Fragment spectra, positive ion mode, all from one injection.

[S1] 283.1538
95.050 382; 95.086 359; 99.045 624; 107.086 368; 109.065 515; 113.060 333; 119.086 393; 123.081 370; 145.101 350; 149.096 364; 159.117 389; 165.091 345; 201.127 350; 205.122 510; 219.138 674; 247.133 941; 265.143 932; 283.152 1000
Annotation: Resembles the [M+H]+ spectrum of Rupestonic acid (C=C(C(=O)O)C1CCC(C)C2CC(=O)C(C)=C2C1, m/z 249.1485); the precursor differs by +H2O2. That gives C15H22O5 ([M+H]+). The link is tentative. Elutes at 5.1 min.
Peak assignments: m/z 95.050 C6H7O+; m/z 95.086 C7H11+; m/z 107.086 C8H11+; m/z 109.065 C7H9O+; m/z 113.060 C6H9O2+; m/z 119.086 C9H11+; m/z 145.101 C11H13+; m/z 159.117 C12H15+; m/z 165.091 C10H13O2+; m/z 205.122 C13H17O2+ (C2H6O3 lost); m/z 219.138 C14H19O2+ (CH2O2 + H2O lost); m/z 247.133 C15H19O3+ (2 H2O lost); m/z 265.143 C15H21O4+ (H2O lost); m/z 283.152 precursor

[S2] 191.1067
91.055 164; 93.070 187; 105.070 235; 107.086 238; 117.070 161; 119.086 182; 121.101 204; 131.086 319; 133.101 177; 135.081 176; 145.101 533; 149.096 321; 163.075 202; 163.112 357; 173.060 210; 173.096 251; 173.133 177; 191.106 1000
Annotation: Composition C12H15O2+; not identified further. Estimated probability 1.00. Elutes at 5.1 min.
Peak assignments: m/z 91.055 C7H7+; m/z 93.070 C7H9+ (C5H6O2 lost); m/z 105.070 C8H9+ (C4H6O2 lost); m/z 107.086 C8H11+ (C4H4O2 lost); m/z 117.070 C9H9+ (C3H6O2 lost); m/z 119.086 C9H11+ (C3H4O2 lost); m/z 131.086 C10H11+ (C2H4O2 lost); m/z 145.101 C11H13+ (CH2O2 lost); m/z 163.075 C10H11O2+ (C2H4 lost); m/z 163.112 C11H15O+ (CO lost); m/z 173.096 C12H13O+ (H2O lost); m/z 191.106 precursor

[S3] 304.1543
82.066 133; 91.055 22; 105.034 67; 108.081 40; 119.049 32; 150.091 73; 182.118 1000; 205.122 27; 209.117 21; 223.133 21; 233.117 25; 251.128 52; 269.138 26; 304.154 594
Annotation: Level 2: Cocaine | C17H21NO4 | [M+H]+ | COC(=O)C1C(OC(=O)c2ccccc2)CC2CCC1N2C Stereochemistry is not determined. Class: Benzenoids > Benzene and substituted derivatives. Elutes at 5.1 min.
Peak assignments: m/z 82.066 C5H8N+; m/z 91.055 C7H7+; m/z 105.034 C7H5O+ benzoyl; m/z 108.081 C7H10N+; m/z 119.049 C8H7O+; m/z 150.091 C9H12NO+; m/z 182.118 C10H16NO2+; m/z 304.154 precursor

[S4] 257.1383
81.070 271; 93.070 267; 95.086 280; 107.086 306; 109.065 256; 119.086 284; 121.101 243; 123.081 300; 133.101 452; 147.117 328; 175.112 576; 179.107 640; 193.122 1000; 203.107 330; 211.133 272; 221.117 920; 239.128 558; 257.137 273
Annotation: Composition C13H21O5+; not identified further. Estimated probability 1.00. Elutes at 5.1 min.
Peak assignments: m/z 81.070 C6H9+; m/z 93.070 C7H9+; m/z 95.086 C7H11+; m/z 107.086 C8H11+; m/z 109.065 C7H9O+; m/z 119.086 C9H11+; m/z 147.117 C11H15+; m/z 175.112 C12H15O+ (CH6O4 lost); m/z 179.107 C11H15O2+ (C2H6O3 lost); m/z 193.122 C12H17O2+ (CH2O2 + H2O lost); m/z 203.107 C13H15O2+ (3 H2O lost); m/z 211.133 C12H19O3+ (CH2O2 lost); m/z 221.117 C13H17O3+ (2 H2O lost); m/z 239.128 C13H19O4+ (H2O lost); m/z 257.137 precursor

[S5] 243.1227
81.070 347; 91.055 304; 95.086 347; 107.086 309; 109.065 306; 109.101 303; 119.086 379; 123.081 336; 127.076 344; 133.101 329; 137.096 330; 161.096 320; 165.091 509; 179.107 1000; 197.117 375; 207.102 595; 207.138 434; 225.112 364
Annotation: Ion C12H19O5+, likely [M+H]+ of C12H18O5; structure open. Estimated probability 0.87. Elutes at 5.1 min.
Peak assignments: m/z 81.070 C6H9+; m/z 91.055 C7H7+; m/z 95.086 C7H11+; m/z 107.086 C8H11+; m/z 109.065 C7H9O+; m/z 109.101 C8H13+; m/z 119.086 C9H11+; m/z 127.076 C7H11O2+; m/z 161.096 C11H13O+ (CH6O4 lost); m/z 165.091 C10H13O2+ (C2H6O3 lost); m/z 179.107 C11H15O2+ (CH2O2 + H2O lost); m/z 197.117 C11H17O3+ (CH2O2 lost); m/z 207.102 C12H15O3+ (2 H2O lost); m/z 225.112 C12H17O4+ (H2O lost)

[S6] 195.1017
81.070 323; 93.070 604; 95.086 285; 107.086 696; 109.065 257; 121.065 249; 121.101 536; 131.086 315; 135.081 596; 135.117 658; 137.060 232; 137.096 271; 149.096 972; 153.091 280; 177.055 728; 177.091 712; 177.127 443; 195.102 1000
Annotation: Composition C11H15O3+; not identified further. Estimated probability 1.00. Elutes at 5.1 min.
Peak assignments: m/z 81.070 C6H9+; m/z 93.070 C7H9+; m/z 95.086 C7H11+; m/z 107.086 C8H11+ (C3H4O3 lost); m/z 109.065 C7H9O+ (C4H6O2 lost); m/z 121.065 C8H9O+ (C3H6O2 lost); m/z 131.086 C10H11+ (CH2O2 + H2O lost); m/z 137.060 C8H9O2+ (C3H6O lost); m/z 153.091 C9H13O2+ (C2H2O lost); m/z 177.091 C11H13O2+ (H2O lost); m/z 195.102 precursor

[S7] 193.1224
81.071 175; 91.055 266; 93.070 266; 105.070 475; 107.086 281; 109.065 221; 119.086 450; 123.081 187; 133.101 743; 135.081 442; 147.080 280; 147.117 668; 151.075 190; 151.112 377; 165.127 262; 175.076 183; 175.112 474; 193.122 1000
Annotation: Composition C12H17O2+; not identified further. Estimated probability 1.00. Elutes at 5.1 min.
Peak assignments: m/z 81.071 C6H9+; m/z 91.055 C7H7+; m/z 93.070 C7H9+; m/z 105.070 C8H9+ (C4H8O2 lost); m/z 107.086 C8H11+ (C4H6O2 lost); m/z 109.065 C7H9O+ (C5H8O lost); m/z 119.086 C9H11+ (C3H6O2 lost); m/z 147.080 C10H11O+ (C2H6O lost); m/z 147.117 C11H15+ (CH2O2 lost); m/z 151.075 C9H11O2+ (C3H6 lost); m/z 151.112 C10H15O+ (C2H2O lost); m/z 165.127 C11H17O+ (CO lost); m/z 175.112 C12H15O+ (H2O lost); m/z 193.122 precursor

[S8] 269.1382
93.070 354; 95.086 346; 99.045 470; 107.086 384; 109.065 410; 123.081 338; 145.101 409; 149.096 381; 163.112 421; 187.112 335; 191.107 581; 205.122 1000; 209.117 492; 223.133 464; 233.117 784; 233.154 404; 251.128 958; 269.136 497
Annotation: Ion C14H21O5+, likely [M+H]+ of C14H20O5; structure open. Estimated probability 0.73. Elutes at 5.2 min.
Peak assignments: m/z 93.070 C7H9+; m/z 95.086 C7H11+; m/z 99.045 C5H7O2+; m/z 107.086 C8H11+; m/z 109.065 C7H9O+; m/z 145.101 C11H13+; m/z 163.112 C11H15O+; m/z 187.112 C13H15O+ (CH6O4 lost); m/z 191.107 C12H15O2+ (C2H6O3 lost); m/z 205.122 C13H17O2+ (CH2O2 + H2O lost); m/z 209.117 C12H17O3+ (C2H4O2 lost); m/z 223.133 C13H19O3+ (CH2O2 lost); m/z 233.117 C14H17O3+ (2 H2O lost); m/z 251.128 C14H19O4+ (H2O lost); m/z 269.136 precursor

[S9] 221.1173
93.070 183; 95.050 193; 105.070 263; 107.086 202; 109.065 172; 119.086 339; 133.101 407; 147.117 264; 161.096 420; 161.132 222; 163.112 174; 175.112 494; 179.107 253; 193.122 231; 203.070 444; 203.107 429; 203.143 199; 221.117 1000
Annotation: Composition C13H17O3+; not identified further. Estimated probability 1.00. Elutes at 5.2 min.
Peak assignments: m/z 93.070 C7H9+; m/z 95.050 C6H7O+; m/z 105.070 C8H9+; m/z 107.086 C8H11+; m/z 109.065 C7H9O+; m/z 119.086 C9H11+; m/z 147.117 C11H15+ (C2H2O3 lost); m/z 161.096 C11H13O+ (C2H4O2 lost); m/z 163.112 C11H15O+ (C2H2O2 lost); m/z 175.112 C12H15O+ (CH2O2 lost); m/z 179.107 C11H15O2+ (C2H2O lost); m/z 193.122 C12H17O2+ (CO lost); m/z 203.107 C13H15O2+ (H2O lost); m/z 221.117 precursor

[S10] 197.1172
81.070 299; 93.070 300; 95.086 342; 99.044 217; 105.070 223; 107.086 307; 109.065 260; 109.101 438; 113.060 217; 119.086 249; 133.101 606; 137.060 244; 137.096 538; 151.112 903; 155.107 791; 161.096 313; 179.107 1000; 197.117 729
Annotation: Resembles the [M+H-H2O]+ spectrum of 5-(6-Methyl-6-hydroxyheptyl)furan-2(5H)-one (CC(C)(O)CCCCCC1C=CC(=O)O1, m/z 195.1380); the precursor differs by +O -CH2. That gives C11H17O3+. Treat the relationship as a lead only. Elutes at 5.2 min.
Peak assignments: m/z 81.070 C6H9+; m/z 93.070 C7H9+; m/z 95.086 C7H11+; m/z 99.044 C5H7O2+ (C6H10O lost); m/z 105.070 C8H9+ (C3H8O3 lost); m/z 107.086 C8H11+ (C3H6O3 lost); m/z 109.065 C7H9O+ (C4H8O2 lost); m/z 109.101 C8H13+ (C3H4O3 lost); m/z 113.060 C6H9O2+ (C5H8O lost); m/z 119.086 C9H11+ (C2H6O3 lost); m/z 137.060 C8H9O2+ (C3H8O lost); m/z 151.112 C10H15O+ (CH2O2 lost); m/z 161.096 C11H13O+ (2 H2O lost); m/z 179.107 C11H15O2+ (H2O lost); m/z 197.117 precursor

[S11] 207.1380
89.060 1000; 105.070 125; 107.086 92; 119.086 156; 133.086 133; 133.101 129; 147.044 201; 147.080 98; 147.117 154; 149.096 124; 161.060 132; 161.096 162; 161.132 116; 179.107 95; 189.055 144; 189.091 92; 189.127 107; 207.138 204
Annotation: Composition C13H19O2+; not identified further. Estimated probability 1.00. Elutes at 5.2 min.
Peak assignments: m/z 105.070 C8H9+; m/z 107.086 C8H11+; m/z 119.086 C9H11+ (C4H8O2 lost); m/z 147.080 C10H11O+ (C3H8O lost); m/z 147.117 C11H15+ (C2H4O2 lost); m/z 161.096 C11H13O+ (C2H6O lost); m/z 161.132 C12H17+ (CH2O2 lost); m/z 179.107 C11H15O2+ (C2H4 lost); m/z 189.127 C13H17O+ (H2O lost); m/z 207.138 precursor

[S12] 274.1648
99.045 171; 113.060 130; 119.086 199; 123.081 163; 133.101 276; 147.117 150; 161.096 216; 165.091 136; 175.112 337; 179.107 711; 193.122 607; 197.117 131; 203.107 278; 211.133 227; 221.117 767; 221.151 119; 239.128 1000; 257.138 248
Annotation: Composition C13H24NO5+; not identified further. Estimated probability 1.00. Elutes at 5.2 min.
Peak assignments: m/z 99.045 C5H7O2+; m/z 113.060 C6H9O2+; m/z 119.086 C9H11+; m/z 147.117 C11H15+; m/z 161.096 C11H13O+; m/z 165.091 C10H13O2+; m/z 175.112 C12H15O+ (CH9NO4 lost); m/z 179.107 C11H15O2+ (C2H9NO3 lost); m/z 193.122 C12H17O2+ (CH7NO3 lost); m/z 197.117 C11H17O3+ (C2H7NO2 lost); m/z 203.107 C13H15O2+ (H9NO3 lost); m/z 211.133 C12H19O3+ (CH5NO2 lost); m/z 221.117 C13H17O3+ (2 H2O + NH3 lost); m/z 239.128 C13H19O4+ (H2O + NH3 lost); m/z 257.138 C13H21O5+ (NH3 lost)

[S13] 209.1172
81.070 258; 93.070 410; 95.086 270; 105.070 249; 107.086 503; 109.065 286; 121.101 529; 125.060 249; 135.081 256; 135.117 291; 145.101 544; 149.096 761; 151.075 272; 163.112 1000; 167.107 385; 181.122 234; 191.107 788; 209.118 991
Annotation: Composition C12H17O3+; not identified further. Estimated probability 1.00. Elutes at 5.2 min.
Peak assignments: m/z 81.070 C6H9+; m/z 93.070 C7H9+; m/z 95.086 C7H11+; m/z 105.070 C8H9+; m/z 107.086 C8H11+; m/z 109.065 C7H9O+; m/z 125.060 C7H9O2+ (C5H8O lost); m/z 135.117 C10H15+ (C2H2O3 lost); m/z 145.101 C11H13+ (CH2O2 + H2O lost); m/z 151.075 C9H11O2+ (C3H6O lost); m/z 163.112 C11H15O+ (CH2O2 lost); m/z 167.107 C10H15O2+ (C2H2O lost); m/z 181.122 C11H17O2+ (CO lost); m/z 191.107 C12H15O2+ (H2O lost); m/z 209.118 precursor

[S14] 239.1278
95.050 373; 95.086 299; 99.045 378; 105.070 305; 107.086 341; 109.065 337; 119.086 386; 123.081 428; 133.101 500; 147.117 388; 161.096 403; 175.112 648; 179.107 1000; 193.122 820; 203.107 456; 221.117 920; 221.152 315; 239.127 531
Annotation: Composition C13H19O4+; not identified further. Estimated probability 1.00. Elutes at 5.2 min.
Peak assignments: m/z 95.050 C6H7O+; m/z 95.086 C7H11+; m/z 99.045 C5H7O2+; m/z 105.070 C8H9+; m/z 107.086 C8H11+; m/z 109.065 C7H9O+; m/z 119.086 C9H11+; m/z 147.117 C11H15+ (C2H4O4 lost); m/z 161.096 C11H13O+ (C2H6O3 lost); m/z 175.112 C12H15O+ (CH2O2 + H2O lost); m/z 179.107 C11H15O2+ (C2H4O2 lost); m/z 193.122 C12H17O2+ (CH2O2 lost); m/z 203.107 C13H15O2+ (2 H2O lost); m/z 221.117 C13H17O3+ (H2O lost); m/z 239.127 precursor

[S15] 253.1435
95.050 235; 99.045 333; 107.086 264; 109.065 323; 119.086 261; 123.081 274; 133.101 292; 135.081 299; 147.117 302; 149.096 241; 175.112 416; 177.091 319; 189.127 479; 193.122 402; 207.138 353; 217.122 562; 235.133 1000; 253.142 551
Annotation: Level 3: related to the [M+H-H2O]+ ion of artemisinin, CC1CCC2C(C)C(=O)OC3OC4(C)CCC1C32OO4, with -C (-12.0000 Da). That gives C14H21O4+. The scaffold is a hypothesis. Elutes at 5.2 min.
Peak assignments: m/z 95.050 C6H7O+; m/z 99.045 C5H7O2+; m/z 107.086 C8H11+; m/z 109.065 C7H9O+; m/z 119.086 C9H11+; m/z 147.117 C11H15+; m/z 175.112 C12H15O+ (C2H6O3 lost); m/z 177.091 C11H13O2+ (C3H8O2 lost); m/z 189.127 C13H17O+ (CH2O2 + H2O lost); m/z 193.122 C12H17O2+ (C2H4O2 lost); m/z 207.138 C13H19O2+ (CH2O2 lost); m/z 217.122 C14H17O2+ (2 H2O lost); m/z 235.133 C14H19O3+ (H2O lost); m/z 253.142 precursor

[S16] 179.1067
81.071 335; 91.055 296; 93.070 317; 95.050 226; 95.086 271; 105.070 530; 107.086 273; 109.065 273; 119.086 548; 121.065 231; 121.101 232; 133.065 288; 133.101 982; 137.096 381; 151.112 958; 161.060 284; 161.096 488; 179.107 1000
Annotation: Composition C11H15O2+; not identified further. Estimated probability 1.00. Elutes at 5.2 min.
Peak assignments: m/z 81.071 C6H9+ (C5H6O2 lost); m/z 91.055 C7H7+ (C4H8O2 lost); m/z 93.070 C7H9+ (C4H6O2 lost); m/z 95.050 C6H7O+ (C5H8O lost); m/z 95.086 C7H11+ (C4H4O2 lost); m/z 105.070 C8H9+ (C3H6O2 lost); m/z 107.086 C8H11+ (C3H4O2 lost); m/z 109.065 C7H9O+ (C4H6O lost); m/z 119.086 C9H11+ (C2H4O2 lost); m/z 121.065 C8H9O+ (C3H6O lost); m/z 133.065 C9H9O+ (C2H6O lost); m/z 151.112 C10H15O+ (CO lost); m/z 161.096 C11H13O+ (H2O lost); m/z 179.107 precursor

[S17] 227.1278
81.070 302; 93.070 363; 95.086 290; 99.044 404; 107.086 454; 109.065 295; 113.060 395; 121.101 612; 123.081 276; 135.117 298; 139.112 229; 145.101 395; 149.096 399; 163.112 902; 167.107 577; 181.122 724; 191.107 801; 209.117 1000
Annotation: Ion C12H19O4+, likely [M+H]+ of C12H18O4; structure open. Estimated probability 0.84. Elutes at 5.2 min.
Peak assignments: m/z 81.070 C6H9+; m/z 93.070 C7H9+; m/z 95.086 C7H11+; m/z 99.044 C5H7O2+; m/z 107.086 C8H11+; m/z 109.065 C7H9O+; m/z 113.060 C6H9O2+; m/z 135.117 C10H15+ (C2H4O4 lost); m/z 139.112 C9H15O+ (C3H4O3 lost); m/z 145.101 C11H13+ (CH6O4 lost); m/z 163.112 C11H15O+ (CH2O2 + H2O lost); m/z 167.107 C10H15O2+ (C2H4O2 lost); m/z 181.122 C11H17O2+ (CH2O2 lost); m/z 191.107 C12H15O2+ (2 H2O lost); m/z 209.117 C12H17O3+ (H2O lost)

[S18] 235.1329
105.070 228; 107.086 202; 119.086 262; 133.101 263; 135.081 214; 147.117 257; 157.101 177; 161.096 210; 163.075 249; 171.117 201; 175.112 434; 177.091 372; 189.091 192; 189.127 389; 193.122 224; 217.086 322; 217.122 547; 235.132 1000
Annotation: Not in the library, but it fragments like Eremofortin B (C=C(C)C1CC2(C)C(=CC1=O)C1OC1C(O)C2C) offset by -14.0157 = -CH2. Ion C14H19O3+, neutral C14H18O3. Treat the relationship as a lead only. Co-elutes with S15, which gives this ion as a fragment: possibly formed in the source. Elutes at 5.2 min.
Peak assignments: m/z 105.070 C8H9+; m/z 107.086 C8H11+; m/z 119.086 C9H11+; m/z 147.117 C11H15+ (C3H4O3 lost); m/z 157.101 C12H13+ (C2H6O3 lost); m/z 161.096 C11H13O+ (C3H6O2 lost); m/z 163.075 C10H11O2+ (C4H8O lost); m/z 171.117 C13H15+ (CH2O2 + H2O lost); m/z 175.112 C12H15O+ (C2H4O2 lost); m/z 177.091 C11H13O2+ (C3H6O lost); m/z 189.091 C12H13O2+ (C2H6O lost); m/z 189.127 C13H17O+ (CH2O2 lost); m/z 217.122 C14H17O2+ (H2O lost); m/z 235.132 precursor

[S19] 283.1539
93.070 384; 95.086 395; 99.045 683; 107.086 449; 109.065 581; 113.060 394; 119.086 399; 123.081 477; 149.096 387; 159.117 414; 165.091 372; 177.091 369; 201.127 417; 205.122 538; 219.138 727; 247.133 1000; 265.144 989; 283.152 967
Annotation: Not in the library, but it fragments like Rupestonic acid (C=C(C(=O)O)C1CCC(C)C2CC(=O)C(C)=C2C1) offset by +34.0055 = +H2O2. That gives C15H22O5 ([M+H]+). The formula is firmer than the structure. Elutes at 5.2 min.
Peak assignments: m/z 93.070 C7H9+; m/z 95.086 C7H11+; m/z 107.086 C8H11+; m/z 109.065 C7H9O+; m/z 113.060 C6H9O2+; m/z 119.086 C9H11+; m/z 159.117 C12H15+; m/z 165.091 C10H13O2+; m/z 177.091 C11H13O2+; m/z 205.122 C13H17O2+ (C2H6O3 lost); m/z 219.138 C14H19O2+ (CH2O2 + H2O lost); m/z 247.133 C15H19O3+ (2 H2O lost); m/z 265.144 C15H21O4+ (H2O lost); m/z 283.152 precursor

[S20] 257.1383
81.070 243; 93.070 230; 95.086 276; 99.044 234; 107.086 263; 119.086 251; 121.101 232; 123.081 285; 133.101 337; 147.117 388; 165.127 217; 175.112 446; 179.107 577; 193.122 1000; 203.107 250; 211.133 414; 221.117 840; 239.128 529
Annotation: Composition C13H21O5+; not identified further. Estimated probability 1.00. Elutes at 5.2 min.
Peak assignments: m/z 81.070 C6H9+; m/z 93.070 C7H9+; m/z 95.086 C7H11+; m/z 99.044 C5H7O2+; m/z 107.086 C8H11+; m/z 119.086 C9H11+; m/z 147.117 C11H15+; m/z 165.127 C11H17O+ (C2H4O4 lost); m/z 175.112 C12H15O+ (CH6O4 lost); m/z 179.107 C11H15O2+ (C2H6O3 lost); m/z 193.122 C12H17O2+ (CH2O2 + H2O lost); m/z 203.107 C13H15O2+ (3 H2O lost); m/z 211.133 C12H19O3+ (CH2O2 lost); m/z 221.117 C13H17O3+ (2 H2O lost); m/z 239.128 C13H19O4+ (H2O lost)

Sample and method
Study organism: Lingulodinium
Instrument: Q Exactive
Method: positive mode
Setting: coastal pier, red tide bloom
Material: sea spray aerosol (PPL extracted)
Data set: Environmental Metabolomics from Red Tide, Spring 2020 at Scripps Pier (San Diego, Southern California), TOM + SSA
